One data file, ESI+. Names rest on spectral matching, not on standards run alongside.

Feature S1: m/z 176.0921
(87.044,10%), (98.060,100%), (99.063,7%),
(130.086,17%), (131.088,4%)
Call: Ion C7H14NO4+, likely [M+H]+ of C7H13NO4; structure open. It comes off at 36 s.
Annotated peaks: 130.086: C6H12NO2+ (loss of CH2O2); 98.060: C5H8NO+ (loss of C2H6O3); 87.044: C4H7O2+ (loss of C3H7NO2)

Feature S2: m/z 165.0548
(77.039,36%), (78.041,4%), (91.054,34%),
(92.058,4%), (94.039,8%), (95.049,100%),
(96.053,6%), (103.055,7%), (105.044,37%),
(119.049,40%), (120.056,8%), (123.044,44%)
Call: Composition C9H9O3+; not identified further. It comes off at 37 s.
Annotated peaks: 123.044: C7H7O2+ (loss of C2H2O); 119.049: C8H7O+ (loss of CH2O2); 103.055: C8H7+ (loss of CH2O3); 95.049: C6H7O+ (loss of C3H2O2); 91.054: C7H7+ (loss of C2H2O3); 77.039: C6H5+ (loss of C3H4O3)

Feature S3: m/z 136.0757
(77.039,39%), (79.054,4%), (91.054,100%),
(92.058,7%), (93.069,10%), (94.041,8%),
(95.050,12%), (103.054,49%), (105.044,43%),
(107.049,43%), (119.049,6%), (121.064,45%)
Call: Composition C8H10NO+; not identified further. May be an in-source fragment. It comes off at 37 s.
Annotated peaks: 119.049: C8H7O+ (loss of NH3); 107.049: C7H7O+ (loss of CH3N); 95.050: C6H7O+ (loss of C2H3N); 91.054: C7H7+ (loss of CH3NO); 77.039: C6H5+ (loss of C2H5NO)

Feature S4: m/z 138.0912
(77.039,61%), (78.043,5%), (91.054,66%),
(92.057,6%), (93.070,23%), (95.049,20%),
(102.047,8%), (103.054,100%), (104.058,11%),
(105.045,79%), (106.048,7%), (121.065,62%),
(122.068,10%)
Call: Composition C8H12NO+; not identified further. It comes off at 39 s.
Annotated peaks: 121.065: C8H9O+ (loss of NH3); 103.054: C8H7+ (loss of H2O + NH3); 95.049: C6H7O+ (loss of C2H5N); 93.070: C7H9+ (loss of CH3NO); 91.054: C7H7+ (loss of CH5NO); 77.039: C6H5+ (loss of C2H7NO)

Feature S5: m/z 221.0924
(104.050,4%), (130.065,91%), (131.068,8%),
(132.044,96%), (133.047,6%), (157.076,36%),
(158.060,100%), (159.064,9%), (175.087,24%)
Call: Ion C11H13N2O3+, likely [M+H]+ of C11H12N2O3; structure open. Likely class: Indoles and derivatives. It comes off at 61 s.
Possible structures for C11H12N2O3 [M+H]+ (probability): Oxindolylalanine, NC(CC1C(=O)Nc2ccccc21)C(=O)O: 39%; 2-amino-3-(3-hydroxyindol-3-yl)propanoic acid, NC(CC1(O)C=Nc2ccccc21)C(=O)O: 5%; 2-(3-amino-2-oxo-3,4-dihydro-1H-quinolin-4-yl)acetic acid, NC1C(=O)Nc2ccccc2C1CC(=O)O: 4%; NC1CC2(O)C(O)c3ccccc3N2C1=O (in silico): 3%; not listed: 49%
Annotated peaks: 175.087: C10H11N2O+ (loss of CH2O2); 158.060: C10H8NO+ (loss of CH5NO2); 157.076: C10H9N2+ (loss of CH2O2 + H2O); 132.044: C8H6NO+ (loss of C3H7NO2); 130.065: C9H8N+ (loss of C2H5NO3); 104.050: C7H6N+

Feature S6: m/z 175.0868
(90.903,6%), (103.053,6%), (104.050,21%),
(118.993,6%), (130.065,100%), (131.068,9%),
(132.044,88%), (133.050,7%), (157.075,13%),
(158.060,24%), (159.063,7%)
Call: Ion C10H11N2O+, likely [M+H]+ of C10H10N2O; structure open. It comes off at 62 s.
Annotated peaks: 158.060: C10H8NO+ (loss of NH3); 157.075: C10H9N2+ (loss of H2O); 132.044: C8H6NO+ (loss of C2H5N); 130.065: C9H8N+ (loss of CH3NO); 104.050: C7H6N+ (loss of C3H5NO); 103.053: C8H7+ (loss of C2H4N2O)

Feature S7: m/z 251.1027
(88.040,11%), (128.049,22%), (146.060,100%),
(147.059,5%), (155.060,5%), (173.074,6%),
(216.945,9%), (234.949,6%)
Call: Composition C12H15N2O4+; not identified further. It comes off at 103 s.
Annotated peaks: 155.060: C10H7N2+ (loss of C2H8O4); 146.060: C9H8NO+; 128.049: C9H6N+

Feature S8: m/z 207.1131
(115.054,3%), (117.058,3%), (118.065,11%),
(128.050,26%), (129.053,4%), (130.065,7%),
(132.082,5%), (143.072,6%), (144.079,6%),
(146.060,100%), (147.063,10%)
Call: Composition C11H15N2O2+; not identified further. It comes off at 112 s.
Annotated peaks: 146.060: C9H8NO+ (loss of C2H7NO); 132.082: C9H10N+ (loss of C2H5NO2); 130.065: C9H8N+ (loss of C2H7NO2); 128.050: C9H6N+ (loss of C2H9NO2); 118.065: C8H8N+ (loss of C3H7NO2)

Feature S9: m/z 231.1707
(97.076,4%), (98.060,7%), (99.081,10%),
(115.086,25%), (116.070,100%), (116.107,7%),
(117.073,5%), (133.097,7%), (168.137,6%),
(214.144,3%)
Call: C11H22N2O3, seen as [M+H]+. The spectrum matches Ornithine-C6:0, CCCCCC(=O)NC(CCCN)C(=O)O (MSI level 2). It comes off at 161 s.
Annotated peaks: 214.144: C11H20NO3+ (loss of NH3); 133.097: C5H13N2O2+ (piece *NC(CCCN)C(=O)O); 116.107: C6H14NO+ (piece *NC(=O)CCCCC); 116.070: C5H10NO2+ (piece *C(CCCN)C(=O)O); 115.086: C5H11N2O+; 99.081: C6H11O+ (piece *C(=O)CCCCC); 98.060: C5H8NO+; 97.076: C5H9N2+

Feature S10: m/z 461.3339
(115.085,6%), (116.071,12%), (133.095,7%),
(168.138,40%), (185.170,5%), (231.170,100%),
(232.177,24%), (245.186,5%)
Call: Composition C22H45N4O6+; not identified further. Likely class: Carboxylic acids and derivatives. It comes off at 162 s.
Annotated peaks: 245.186: C12H25N2O3+; 231.170: C11H23N2O3+; 168.138: C10H18NO+; 116.071: C5H10NO2+

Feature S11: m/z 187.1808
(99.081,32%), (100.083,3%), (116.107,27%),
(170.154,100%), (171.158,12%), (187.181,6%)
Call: Ion C10H23N2O+, likely [M+H]+ of C10H22N2O; structure open. Likely class: Carboximidic acids and derivatives. It comes off at 166 s.
Annotated peaks: 187.181: C10H23N2O+ (precursor); 170.154: C10H20NO+ (loss of NH3); 116.107: C6H14NO+ (loss of C4H9N); 99.081: C6H11O+ (loss of C4H12N2)

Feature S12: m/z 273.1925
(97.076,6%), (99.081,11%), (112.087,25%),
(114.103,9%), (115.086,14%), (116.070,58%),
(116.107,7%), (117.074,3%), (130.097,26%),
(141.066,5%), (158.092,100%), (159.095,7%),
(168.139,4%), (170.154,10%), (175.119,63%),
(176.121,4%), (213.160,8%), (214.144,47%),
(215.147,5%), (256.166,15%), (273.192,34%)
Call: Level 2: Arg-C6:0 | C12H24N4O3 | [M+H]+ | CCCCCC(=O)NC(CCCNC(=N)N)C(=O)O Isomers are not excluded. It comes off at 179 s.
Annotated peaks: 273.192: C12H25N4O3+ (precursor); 256.166: C12H22N3O3+ (loss of NH3); 214.144: C11H20NO3+ (piece *CCCC(NC(=O)CCCCC)C(=O)O); 213.160: C11H21N2O2+ (loss of CH4N2O); 175.119: C6H15N4O2+ (piece *NC(CCCNC(=N)N)C(=O)O); 170.154: C10H20NO+; 168.139: C10H18NO+; 158.092: C6H12N3O2+ (piece *C(CCCNC(=N)N)C(=O)O); 141.066: C6H9N2O2+; 130.097: C5H12N3O+; 116.107: C6H14NO+ (piece *NC(=O)CCCCC); 116.070: C5H10NO2+; 115.086: C5H11N2O+; 114.103: C5H12N3+; 112.087: C5H10N3+; 99.081: C6H11O+ (piece *C(=O)CCCCC); 97.076: C5H9N2+

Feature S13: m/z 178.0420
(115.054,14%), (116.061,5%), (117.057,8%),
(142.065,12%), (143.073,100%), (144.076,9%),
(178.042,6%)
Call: Ion C10H9ClN+, likely [M+H]+ of C10H8ClN; structure open. It comes off at 187 s.
Annotated peaks: 178.042: C10H9ClN+ (precursor); 143.073: C10H9N+•; 142.065: C10H8N+ (loss of HCl); 115.054: C9H7+ (loss of CH2ClN)

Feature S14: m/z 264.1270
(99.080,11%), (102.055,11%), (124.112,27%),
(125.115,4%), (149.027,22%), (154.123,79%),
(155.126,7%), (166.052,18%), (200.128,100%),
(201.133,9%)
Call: Ion C11H22NO4S+, likely [M+H]+ of C11H21NO4S; structure open. Likely class: Carboxylic acids and derivatives. It comes off at 205 s.
Annotated peaks: 200.128: C10H18NO3+ (loss of CH4OS); 166.052: C5H12NO3S+ (loss of C6H10O); 154.123: C9H16NO+; 149.027: C5H9O3S+; 124.112: C8H14N+; 102.055: C4H8NO2+; 99.080: C6H11O+

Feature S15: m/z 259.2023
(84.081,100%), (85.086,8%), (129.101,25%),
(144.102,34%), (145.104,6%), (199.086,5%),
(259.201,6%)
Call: Ion C13H27N2O3+, likely [M+H]+ of C13H26N2O3; structure open. It comes off at 206 s.
Possible structures for C13H26N2O3 [M+H]+ (probability): 6-amino-2-(heptanoylamino)hexanoic acid, CCCCCCC(=O)NC(CCCCN)C(=O)O (in silico): 12%; not listed: 88%
Annotated peaks: 259.201: C13H27N2O3+ (precursor); 144.102: C7H14NO2+; 84.081: C5H10N+

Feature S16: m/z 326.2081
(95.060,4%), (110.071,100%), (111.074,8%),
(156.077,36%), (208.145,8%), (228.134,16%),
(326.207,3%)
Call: Ion C16H28N3O4+, likely [M+H]+ of C16H27N3O4; structure open. Likely class: Carboxylic acids and derivatives. It comes off at 207 s.
Annotated peaks: 326.207: C16H28N3O4+ (precursor); 228.134: C10H18N3O3+ (loss of C6H10O); 208.145: C11H18N3O+; 156.077: C6H10N3O2+; 110.071: C5H8N3+

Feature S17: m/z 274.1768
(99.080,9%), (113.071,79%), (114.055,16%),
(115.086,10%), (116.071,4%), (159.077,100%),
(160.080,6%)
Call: Ion C12H24N3O4+, likely [M+H]+ of C12H23N3O4; structure open. Likely class: Carboxylic acids and derivatives. It comes off at 209 s.
Possible structures for C12H23N3O4 [M+H]+ (probability): CC(C)CCC(=O)NC(CCCNC(N)=O)C(=O)O (in silico): 8%; Citrulline-C6:0, CCCCCC(=O)NC(CCCNC(N)=O)C(=O)O (in silico): 5%; not listed: 87%
Annotated peaks: 159.077: C6H11N2O3+; 115.086: C5H11N2O+; 114.055: C5H8NO2+; 113.071: C5H9N2O+; 99.080: C6H11O+

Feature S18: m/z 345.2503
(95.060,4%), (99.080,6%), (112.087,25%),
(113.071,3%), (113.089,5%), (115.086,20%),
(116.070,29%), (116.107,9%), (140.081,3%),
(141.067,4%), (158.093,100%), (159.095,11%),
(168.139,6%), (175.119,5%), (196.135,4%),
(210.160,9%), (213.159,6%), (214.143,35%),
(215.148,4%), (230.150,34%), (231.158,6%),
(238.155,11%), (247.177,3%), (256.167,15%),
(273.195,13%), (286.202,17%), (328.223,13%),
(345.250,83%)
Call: Ion C16H33N4O4+, likely [M+H]+ of C16H32N4O4; structure open. It comes off at 218 s.
Possible structures for C16H32N4O4 [M+H]+ (probability): CCCCC(O)CCCCC(=O)NC(CCCNC(=N)N)C(=O)O (in silico): 6%; CCCCCC(O)CCCC(=O)NC(CCCNC(=N)N)C(=O)O (in silico): 5%; not listed: 89%
Annotated peaks: 345.250: C16H33N4O4+ (precursor); 328.223: C16H30N3O4+ (loss of NH3); 286.202: C15H28NO4+ (loss of CH5N3); 238.155: C14H22O3+•; 230.150: C10H20N3O3+; 214.143: C11H20NO3+; 213.159: C11H21N2O2+; 210.160: C11H20N3O+; 175.119: C6H15N4O2+; 168.139: C10H18NO+; 158.093: C6H12N3O2+; 116.107: C6H14NO+; 116.070: C5H10NO2+; 115.086: C5H11N2O+; 112.087: C5H10N3+; 99.080: C6H11O+; 95.060: C5H7N2+

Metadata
Mass spectrometer: maXis
Run type: standard
Material: synthetic N-acyl amide mixture from C6:0 fatty acid
Method: LC-MS/MS positive mode, maXis Q-ToF
Data set: Synthetic mixtures of acyl amides
MassIVE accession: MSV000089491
